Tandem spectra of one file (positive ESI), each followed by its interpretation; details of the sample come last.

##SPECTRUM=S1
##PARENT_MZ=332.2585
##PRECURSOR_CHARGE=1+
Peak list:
81.0701;184 "C6H9+"
91.0543;585 "C7H7+"
93.0699;272 "C7H9+"
95.0856;154 "C7H11+"
96.0808;131 "C6H10N+"
98.0965;161 "C6H12N+"
105.0699;109 "C8H9+"
107.0855;208 "C8H11+"
109.1013;86 "C8H13+"
111.0805;83 "C7H11O+"
112.1121;182 "C7H14N+"
114.0914;586 "C6H12NO+"
119.0856;288 "C9H11+"
121.1013;75 "C9H13+"
126.0914;448 "C7H12NO+"
133.1012;187 "C10H13+"
135.1168;234 "C10H15+"
140.1070;999 "C8H14NO+"
145.1012;105 "C11H13+"
152.1071;664 "C9H14NO+"
159.1170;82 "C12H15+"
161.1326;259 "C12H17+"
175.1482;172 "C13H19+"
201.1638;228 "C15H21+"
219.1745;462 "C15H23O+"
223.0638;73
240.2687;330
332.2615;483 "C21H34NO2+ precursor"
$$$$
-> Likely formula C21H33NO2 ([M+H]+, ion C21H34NO2+). (p = 0.84). RT 10.4 min.

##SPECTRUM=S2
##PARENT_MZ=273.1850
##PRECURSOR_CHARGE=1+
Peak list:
95.0856;174 "C7H11+"
107.0856;148 "C8H11+"
119.0856;153 "C9H11+"
133.1014;178 "C10H13+"
145.1011;211 "C11H13+"
157.1013;212 "C12H13+"
159.1170;172 "C12H15+"
161.0964;158 "C11H13O+"
171.1169;263 "C13H15+"
173.1325;324 "C13H17+"
175.1119;208 "C12H15O+ (loss of C6H10O)"
185.1327;170 "C14H17+ (loss of C4H8O2)"
187.1119;208 "C13H15O+ (loss of C5H10O)"
189.1276;231 "C13H17O+ (loss of C5H8O)"
197.1325;145 "C15H17+ (loss of C3H8O2)"
201.1276;187 "C14H17O+ (loss of C4H8O)"
203.1434;166 "C14H19O+ (loss of C4H6O)"
213.1277;232 "C15H17O+ (loss of C3H8O)"
213.1636;256 "C16H21+ (loss of C2H4O2)"
215.1434;461 "C15H19O+ (loss of C3H6O)"
217.1227;450 "C14H17O2+ (loss of C4H8)"
226.1355;204 "C16H18O+•"
227.1434;307 "C16H19O+ (loss of C2H6O)"
229.1587;215 "C16H21O+ (loss of C2H4O)"
231.1393;155
231.1745;599 "C16H23O+ (loss of C2H2O)"
255.1747;627 "C18H23O+ (loss of H2O)"
273.1848;999 "C18H25O2+ precursor"
$$$$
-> The ion is C18H25O2+. (p = 0.99). RT 10.2 min.

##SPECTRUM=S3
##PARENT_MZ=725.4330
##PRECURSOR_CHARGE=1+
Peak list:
77.0059;29
81.0701;28
85.0649;40
85.1014;375 "C6H13+"
89.0599;48
95.0494;26
95.0856;31
99.1171;77 "C7H15+"
105.0006;999 "C3H5O2S+"
107.0857;36
109.0649;29
109.1015;31
113.1325;48 "C8H17+"
123.0109;30
123.0807;32
125.0965;32
127.1484;36
133.0858;35
133.1018;27
149.0964;38
157.1013;31
169.1953;102 "C12H25+"
177.0218;489 "C6H9O4S+"
195.0321;71 "C6H11O5S+"
241.2166;240 "C15H29O2+"
291.1995;28
345.2083;47
363.2206;561 "C18H35O5S+"
$$$$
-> The ion is C36H69O10S2+. (p = 0.92). RT 10.6 min.

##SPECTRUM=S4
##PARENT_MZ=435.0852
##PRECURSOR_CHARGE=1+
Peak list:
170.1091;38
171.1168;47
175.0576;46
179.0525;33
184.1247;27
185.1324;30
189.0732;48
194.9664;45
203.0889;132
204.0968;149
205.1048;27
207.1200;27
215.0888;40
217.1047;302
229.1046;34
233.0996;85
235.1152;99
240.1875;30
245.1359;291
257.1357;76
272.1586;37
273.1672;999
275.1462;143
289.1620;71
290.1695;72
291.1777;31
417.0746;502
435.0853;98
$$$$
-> Not annotated. RT 9.1 min.

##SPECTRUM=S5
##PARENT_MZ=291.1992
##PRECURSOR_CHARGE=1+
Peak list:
83.0846;88 "C6H11+"
85.1002;405
89.0586;188
95.0844;78
97.1001;102
105.0005;400 "C3H5O2S+"
105.0699;99 "C8H9+"
107.0856;97 "C8H11+"
109.1012;72 "C8H13+"
119.0856;81 "C9H11+"
121.1012;129 "C9H13+"
133.1012;94 "C10H13+"
135.1168;63 "C10H15+"
145.1012;93 "C11H13+"
151.0957;113
159.1170;80 "C12H15+"
163.1118;86
171.1169;93
173.1325;87 "C13H17+"
175.1119;78
179.1068;63
187.1482;81 "C14H19+"
201.1670;205 "C12H25S+ (loss of C3H6O3)"
215.1435;65
219.1778;546 "C12H27OS+ (loss of C3H4O2)"
231.1744;104
273.1879;999 "C15H29O2S+ (loss of H2O)"
291.1999;808 "C15H31O3S+ precursor"
$$$$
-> Likely formula C15H30O3S ([M+H]+, ion C15H31O3S+). Likely class: Fatty Acyls. (p = 0.96). RT 10.2 min.
Candidates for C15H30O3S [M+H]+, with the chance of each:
  3-dodecylsulfinylpropanoic acid, CCCCCCCCCCCCS(=O)CCC(=O)O (0.50)
  not listed (0.50)

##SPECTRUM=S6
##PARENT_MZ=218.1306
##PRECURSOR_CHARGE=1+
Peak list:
78.0107;13 "C2H5ClN+"
81.0700;7
86.0966;18 "C5H12N+"
90.0105;48 "C3H5ClN+"
90.9946;8
96.0807;7
98.0964;7
102.0106;14 "C4H5ClN+"
104.0261;24 "C4H7ClN+"
106.0054;64 "C3H5ClNO+"
108.0807;18 "C7H10N+"
134.0730;17 "C6H13ClN+ (loss of C5H8O)"
144.0574;67 "C7H11ClN+ (loss of C4H10O)"
146.0731;190 "C7H13ClN+ (loss of C4H8O)"
152.1435;14 "C10H18N+ (loss of CH3ClO)"
154.1590;13 "C10H20N+ (loss of CHClO)"
156.1385;42 "C9H18NO+ (loss of C2H3Cl)"
158.0732;7
160.1203;13
162.0680;246 "C7H13ClNO+ (loss of C4H8)"
164.1434;76 "C11H18N+ (loss of H3ClO)"
174.1490;15
176.0838;41 "C8H15ClNO+ (loss of C3H6)"
183.1018;6
188.1204;11 "C10H19ClN+ (loss of CH2O)"
200.1202;18 "C11H19ClN+ (loss of H2O)"
200.1506;9
218.1308;999 "C11H21ClNO+ precursor"
$$$$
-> Likely formula C11H20ClNO ([M+H]+, ion C11H21ClNO+). (p = 0.98). RT 9.5 min.
Candidates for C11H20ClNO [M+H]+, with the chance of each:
  CCCCN(C=C(Cl)C=O)CCCC (in silico) (0.17)
  not listed (0.83)

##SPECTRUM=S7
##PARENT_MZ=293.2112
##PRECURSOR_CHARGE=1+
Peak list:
85.0285;81
95.0492;66 "C6H7O+"
95.0855;66 "C7H11+"
107.0856;89 "C8H11+"
109.0649;67 "C7H9O+"
109.1012;104 "C8H13+"
119.0855;87 "C9H11+"
121.1012;156 "C9H13+"
123.0804;74 "C8H11O+"
133.1012;999 "C10H13+"
135.1168;80 "C10H15+"
147.1169;179 "C11H15+"
151.1118;163 "C10H15O+"
159.1169;90 "C12H15+"
173.1326;89 "C13H17+"
175.1482;101 "C13H19+"
189.1638;197
191.1794;66 "C14H23+"
193.1587;75 "C13H21O+"
199.1481;125
205.1224;85 "C13H17O2+ (loss of C5H12O)"
215.1793;65
217.1589;221 "C15H21O+ (loss of C3H8O2)"
233.1900;152 "C16H25O+ (loss of C2H4O2)"
235.1694;106
257.1898;70 "C18H25O+ (loss of 2 H2O)"
275.2006;161 "C18H27O2+ (loss of H2O)"
293.2106;133 "C18H29O3+ precursor"
$$$$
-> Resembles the [M+H-H2O]+ spectrum of 5-hydroxyculmorin (CC1(C)C(O)CCC2(C)C3C(O)CC2(C)C(O)C31, m/z 237.1849); the precursor differs by +C3H4O. (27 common, 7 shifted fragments) Ion formula C18H29O3+. The scaffold is a hypothesis. RT 9.9 min.

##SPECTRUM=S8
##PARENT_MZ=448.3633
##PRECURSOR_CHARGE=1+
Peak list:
81.0700;326 "C6H9+"
85.0650;320 "C5H9O+"
89.0597;484
93.0699;495 "C7H9+"
95.0856;596 "C7H11+"
97.0650;587 "C6H9O+"
107.0855;644 "C8H11+"
109.1014;594 "C8H13+"
111.0807;355 "C7H11O+"
119.0856;335 "C9H11+"
121.1010;531 "C9H13+"
123.0807;295 "C8H11O+"
123.1169;444 "C9H15+"
125.0961;324 "C8H13O+"
129.0182;381 "C5H5O4+"
133.1009;688 "C10H13+"
145.1011;295 "C11H13+"
147.1169;409 "C11H15+"
156.1381;505 "C9H18NO+"
157.0134;357
159.1167;389 "C12H15+"
161.1329;322 "C12H17+"
173.1328;298 "C13H17+"
185.0808;425 "C9H13O4+"
186.1494;608 "C10H20NO2+"
199.1333;999 "C11H19O3+"
200.1362;318
201.1637;292 "C15H21+"
$$$$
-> The ion is C24H50NO6+. This ion alone may not settle the call. (p = 0.96). RT 11.1 min.

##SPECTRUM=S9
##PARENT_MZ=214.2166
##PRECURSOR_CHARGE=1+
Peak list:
81.0701;51 "C6H9+"
83.0857;18 "C6H11+"
84.0808;9 "C5H10N+"
85.0649;19 "C5H9O+"
93.0700;12 "C7H9+"
95.0856;106 "C7H11+"
97.0649;13 "C6H9O+"
98.0964;8 "C6H12N+"
100.1121;41 "C6H14N+"
102.0915;29 "C5H12NO+"
105.0699;10
109.1013;23 "C8H13+"
116.1070;9 "C6H14NO+ (loss of C7H14)"
119.0857;15
121.1009;9
126.1277;8 "C8H16N+ (loss of C5H12O)"
130.1592;105 "C8H20N+ (loss of C5H8O)"
133.1014;16
135.1169;10
137.1325;9 "C10H17+ (loss of C3H11NO)"
158.1539;34 "C9H20NO+ (loss of C4H8)"
161.1327;53
169.1705;15
173.0363;8
179.1433;22
196.1693;28
197.1537;11
214.2165;999 "C13H28NO+ precursor"
$$$$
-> The ion is C13H28NO+. (p = 0.93). RT 10.4 min.

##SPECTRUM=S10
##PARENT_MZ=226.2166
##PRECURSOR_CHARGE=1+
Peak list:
96.0808;26
97.0648;675 "C6H9O+"
100.0757;14
130.1591;329 "C8H20N+ (loss of C6H8O)"
156.1384;104 "C9H18NO+ (loss of C5H10)"
208.1331;25
226.2167;999 "C14H28NO+ precursor"
$$$$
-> The ion is C14H28NO+. (p = 1.00). RT 10.4 min.

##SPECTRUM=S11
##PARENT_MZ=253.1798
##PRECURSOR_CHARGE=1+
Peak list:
81.0700;184 "C6H9+"
83.0856;116 "C6H11+"
85.0648;212 "C5H9O+"
91.0212;129
93.0698;196 "C7H9+"
95.0855;321 "C7H11+"
101.0419;137
105.0698;283 "C8H9+"
107.0854;558 "C8H11+"
109.0647;125 "C7H9O+"
109.1011;326 "C8H13+"
113.0596;305 "C6H9O2+"
119.0855;403 "C9H11+"
121.1011;542 "C9H13+"
123.1167;187 "C9H15+"
133.1011;640 "C10H13+"
135.1167;366 "C10H15+"
147.1167;717 "C11H15+"
149.1325;268 "C11H17+"
159.1168;152 "C12H15+ (loss of C3H10O3)"
161.1325;268 "C12H17+ (loss of C3H8O3)"
163.1481;167 "C12H19+ (loss of C3H6O3)"
165.0732;121
175.1481;166 "C13H19+ (loss of C2H6O3)"
191.1793;152
193.1586;138
203.1794;999
235.1702;151 "C15H23O2+ (loss of H2O)"
$$$$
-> Level 3: related to the [M+H]+ ion of b-Caryophyllene oxide, C=C1CCC2OC2(C)CCC2C1CC2(C)C, with +O2 (+31.9898 Da). 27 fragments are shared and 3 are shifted. Formula C15H24O3, [M+H]+. Most simply two more oxygens, position undetermined. The formula is firmer than the structure. RT 9.8 min.

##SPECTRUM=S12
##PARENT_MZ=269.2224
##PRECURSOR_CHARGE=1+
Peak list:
81.0701;45 "C6H9+"
93.0699;45 "C7H9+"
95.0856;70 "C7H11+"
100.0757;102 "C5H10NO+"
105.0698;56 "C8H9+"
107.0856;65 "C8H11+"
109.1013;84 "C8H13+"
117.0102;74
119.0856;66 "C9H11+"
121.1012;166 "C9H13+"
133.1013;58 "C10H13+"
135.1169;38
137.0961;37
145.1011;55 "C11H13+"
147.1169;66 "C11H15+"
149.0962;251
156.1384;999 "C9H18NO+"
159.1170;72 "C12H15+"
163.1118;43
173.1326;50 "C13H17+ (loss of C2H12N2O2)"
177.0910;106
183.0572;327
191.1430;33
201.1638;83
209.1170;84
233.1540;32
251.1426;38
269.2226;174 "C15H29N2O2+ precursor"
$$$$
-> The ion is C15H29N2O2+. This ion alone may not settle the call. (p = 0.95). RT 9.4 min.

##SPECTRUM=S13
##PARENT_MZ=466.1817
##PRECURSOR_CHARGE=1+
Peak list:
95.0856;103 "C7H11+"
107.0856;127 "C8H11+"
121.1013;123 "C9H13+"
133.1012;108 "C10H13+"
147.1170;150 "C11H15+"
159.1170;116 "C12H15+"
161.1327;174 "C12H17+"
171.1170;105 "C13H15+"
173.1324;154 "C13H17+"
175.1482;221 "C13H19+"
179.1432;136 "C12H19O+"
185.1325;251 "C14H17+"
189.1275;197 "C13H17O+"
198.9615;211
200.1559;703 "C15H20+•"
201.1639;343 "C15H21+"
215.1796;129 "C16H23+"
217.1592;204 "C15H21O+"
225.1640;330 "C17H21+"
233.1902;999 "C16H25O+"
251.2008;440
257.1901;384 "C18H25O+"
285.2215;105
286.2291;202
304.2400;114
425.2154;112
431.1445;384 "C21H23N2O8+ (loss of H2O + NH3)"
449.1551;447 "C21H25N2O9+ (loss of NH3)"
$$$$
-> The ion is best explained as C21H28N3O9+. RT 10.8 min.

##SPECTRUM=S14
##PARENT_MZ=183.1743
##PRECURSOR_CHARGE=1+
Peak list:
79.0544;18 "C6H7+"
81.0701;303 "C6H9+"
83.0857;73 "C6H11+"
85.0284;13
85.0649;35 "C5H9O+ (loss of C7H14)"
93.0699;22 "C7H9+ (loss of C5H14O)"
95.0492;14
95.0855;277 "C7H11+ (loss of C5H12O)"
97.0649;19 "C6H9O+ (loss of C6H14)"
97.1012;47 "C7H13+ (loss of C5H10O)"
99.0442;23
105.0699;17
107.0855;26
109.0649;12
109.1012;199 "C8H13+ (loss of C4H10O)"
113.9637;41
119.0856;15
123.0805;48
123.1168;119 "C9H15+ (loss of C3H8O)"
125.0599;23
131.9742;13
137.0960;18
137.1329;15 "C10H17+ (loss of C2H6O)"
141.1274;82 "C9H17O+ (loss of C3H6)"
147.0804;21
147.1166;17
165.0910;50
183.1744;999 "C12H23O+ precursor"
$$$$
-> Likely formula C12H22O ([M+H]+, ion C12H23O+). (p = 0.95). RT 9.5 min.

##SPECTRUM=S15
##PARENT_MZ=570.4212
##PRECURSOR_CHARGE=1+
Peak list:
81.0700;66 "C6H9+"
85.0649;81 "C5H9O+"
89.0598;155 "C4H9O2+"
93.0701;88 "C7H9+"
95.0493;78 "C6H7O+"
95.0856;118 "C7H11+"
97.0648;77 "C6H9O+"
99.0441;65 "C5H7O2+"
105.0700;94 "C8H9+"
107.0856;131 "C8H11+"
109.0649;85 "C7H9O+"
109.1012;83 "C8H13+"
111.0807;68 "C7H11O+"
119.0855;79 "C9H11+"
121.1012;101 "C9H13+"
123.0805;83 "C8H11O+"
125.0961;99 "C8H13O+"
133.0860;94 "C6H13O3+"
133.1012;77 "C10H13+"
135.0805;61 "C9H11O+"
147.1171;67 "C11H15+"
149.0962;81 "C10H13O+"
151.1120;60 "C10H15O+"
157.1012;96 "C12H13+"
159.1172;71 "C12H15+"
167.1069;83 "C10H15O2+"
173.1325;69 "C13H17+"
227.2008;999 "C14H27O2+"
$$$$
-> Likely formula C28H56O10 ([M+NH4]+, ion C28H60NO10+). (p = 0.97). RT 10.7 min.
Candidates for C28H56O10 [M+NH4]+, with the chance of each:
  CCCCCCCCCCCC(=O)OCCOCCOCCOCCOCCOCCOCCOCCO (0.49)
  not listed (0.51)

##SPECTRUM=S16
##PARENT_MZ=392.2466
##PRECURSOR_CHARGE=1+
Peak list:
81.0700;32
83.0857;34
89.0056;91 "C3H5OS+"
95.0856;58 "C7H11+"
109.1012;61 "C8H13+"
115.0213;326 "C5H7OS+"
143.0162;999 "C6H7O2S+"
161.0268;59 "C6H9O3S+"
165.1639;31
175.0424;195 "C7H11O3S+"
183.1744;56 "C12H23O+"
193.0530;75 "C7H13O4S+"
271.1728;92 "C15H27O2S+"
343.1939;248 "C18H31O4S+ (loss of CH7NO)"
375.2194;37
$$$$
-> The ion is C19H38NO5S+. (p = 0.96). RT 10.5 min.

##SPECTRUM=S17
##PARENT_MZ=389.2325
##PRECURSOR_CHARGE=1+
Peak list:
81.0701;73 "C6H9+"
93.0700;73 "C7H9+"
95.0857;99 "C7H11+"
107.0856;99 "C8H11+"
109.0649;78 "C7H9O+"
109.1013;73 "C8H13+"
111.0441;91 "C6H7O2+"
119.0856;76 "C9H11+"
121.1013;108 "C9H13+"
137.0598;515 "C8H9O2+"
141.0546;87 "C7H9O3+"
149.0963;115 "C10H13O+"
151.1119;177 "C10H15O+"
153.0549;78 "C8H9O3+"
175.1120;83 "C12H15O+"
193.1225;999 "C12H17O2+"
197.1172;263 "C11H17O3+"
217.0864;95 "C13H13O3+"
231.1378;73 "C15H19O2+"
255.1382;71 "C17H19O2+"
259.0964;94 "C15H15O4+"
273.1489;218 "C17H21O3+"
315.1595;267 "C19H23O4+ (loss of C4H10O)"
329.2111;101 "C21H29O3+ (loss of C2H4O2)"
333.1699;355 "C19H25O5+ (loss of C4H8)"
343.2278;72 "C22H31O3+ (loss of CH2O2)"
371.2230;202 "C23H31O4+ (loss of H2O)"
389.2321;623 "C23H33O5+ precursor"
$$$$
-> The ion is C23H33O5+. (p = 0.99). RT 9.9 min.

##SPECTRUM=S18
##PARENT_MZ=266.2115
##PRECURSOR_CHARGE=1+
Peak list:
93.0699;30
95.0492;46 "C6H7O+"
107.0855;41 "C8H11+"
109.0649;595 "C7H9O+"
114.0914;72
119.0855;47 "C9H11+"
121.1013;33
125.0963;32
126.0913;34
130.1591;98
133.1012;146 "C10H13+"
137.0595;47 "C8H9O2+"
145.1012;60 "C11H13+"
147.1170;30
161.0962;202
161.1324;40
163.1118;75 "C11H15O+"
171.1171;82 "C13H15+ (loss of C3H13NO2)"
173.1326;515 "C13H17+ (loss of C3H11NO2)"
189.1275;999 "C13H17O+ (loss of C3H11NO)"
189.1630;86 "C14H21+ (loss of C2H7NO2)"
191.1431;589 "C13H19O+ (loss of C3H9NO)"
213.1644;45 "C16H21+ (loss of 2 H2O + NH3)"
224.2011;48 "C14H26NO+ (loss of C2H2O)"
231.1746;190 "C16H23O+ (loss of H2O + NH3)"
248.1705;45
249.1850;286 "C16H25O2+ (loss of NH3)"
266.2120;286 "C16H28NO2+ precursor"
$$$$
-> The ion is C16H28NO2+. (p = 1.00). RT 9.6 min.

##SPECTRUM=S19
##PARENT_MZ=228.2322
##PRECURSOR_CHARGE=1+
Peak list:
81.0700;40 "C6H9+"
83.0857;38 "C6H11+"
93.0699;10 "C7H9+"
95.0855;104 "C7H11+"
97.0648;8 "C6H9O+"
97.1012;27 "C7H13+"
98.0965;10 "C6H12N+"
99.0804;7 "C6H11O+"
100.1120;26 "C6H14N+"
101.1153;21
107.0854;12 "C8H11+"
109.1012;65 "C8H13+"
111.0803;11 "C7H11O+"
116.1070;22 "C6H14NO+"
119.0856;15
123.1169;10 "C9H15+"
130.1591;162 "C8H20N+ (loss of C6H10O)"
133.1012;23
137.0961;8
147.1168;14
151.1480;9 "C11H19+ (loss of C3H11NO)"
172.1696;67 "C10H22NO+ (loss of C4H8)"
175.1483;67
193.1585;22
210.1678;11
210.1856;24
211.1695;8
228.2324;999 "C14H30NO+ precursor"
$$$$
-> Likely formula C14H29NO ([M+H]+, ion C14H30NO+). (p = 0.92). RT 10.7 min.

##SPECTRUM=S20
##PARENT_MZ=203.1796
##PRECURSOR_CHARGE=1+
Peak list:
79.0545;21
81.0701;57 "C6H9+"
83.0857;23
91.0542;29
93.0699;34
95.0856;75 "C7H11+"
105.0700;120 "C8H9+ (loss of C7H14)"
107.0856;57 "C8H11+ (loss of C7H12)"
109.0650;22
109.1014;40 "C8H13+ (loss of C7H10)"
119.0856;219 "C9H11+ (loss of C6H12)"
121.1013;60 "C9H13+ (loss of C6H10)"
131.0856;40 "C10H11+ (loss of C5H12)"
133.1013;228 "C10H13+ (loss of C5H10)"
143.0856;32
145.1013;89 "C11H13+ (loss of C4H10)"
147.0807;67
147.1169;999 "C11H15+ (loss of C4H8)"
157.1013;47
159.1171;48 "C12H15+ (loss of C3H8)"
161.0963;103
161.1326;290 "C12H17+ (loss of C3H6)"
170.1087;21
175.1119;67
175.1483;62 "C13H19+ (loss of C2H4)"
185.1326;57
203.1796;495 "C15H23+ precursor"
$$$$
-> The ion is C15H23+. (p = 1.00). RT 9.9 min.

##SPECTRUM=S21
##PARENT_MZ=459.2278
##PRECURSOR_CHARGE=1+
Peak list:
81.0701;65 "C6H9+"
91.0542;109 "C7H7+"
93.0700;69 "C7H9+"
95.0492;47 "C6H7O+"
95.0856;87 "C7H11+"
105.0700;56 "C8H9+"
107.0856;73 "C8H11+"
109.0649;86 "C7H9O+"
109.1013;83 "C8H13+"
117.0700;231 "C9H9+"
119.0492;999 "C8H7O+"
119.0857;70 "C9H11+"
121.1013;70 "C9H13+"
123.0806;58 "C8H11O+"
133.1011;58 "C10H13+"
134.0965;192 "C9H12N+"
147.1169;54 "C11H15+"
154.1227;164 "C9H16NO+"
157.1012;66 "C12H13+"
159.1170;51 "C12H15+"
161.1327;69 "C12H17+"
162.1360;50
172.1333;177 "C9H18NO2+"
177.0910;86 "C11H13O2+"
194.1177;355 "C11H16NO2+"
238.1228;302 "C16H16NO+"
266.1177;89 "C17H16NO2+"
459.2222;50
$$$$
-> Likely formula C28H30N2O4 ([M+H]+, ion C28H31N2O4+). Likely class: Carboxylic acids and derivatives. (p = 1.00). RT 9.9 min.

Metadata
Source given for the study: environmental samples
Mass spectrometer: Q Exactive
Study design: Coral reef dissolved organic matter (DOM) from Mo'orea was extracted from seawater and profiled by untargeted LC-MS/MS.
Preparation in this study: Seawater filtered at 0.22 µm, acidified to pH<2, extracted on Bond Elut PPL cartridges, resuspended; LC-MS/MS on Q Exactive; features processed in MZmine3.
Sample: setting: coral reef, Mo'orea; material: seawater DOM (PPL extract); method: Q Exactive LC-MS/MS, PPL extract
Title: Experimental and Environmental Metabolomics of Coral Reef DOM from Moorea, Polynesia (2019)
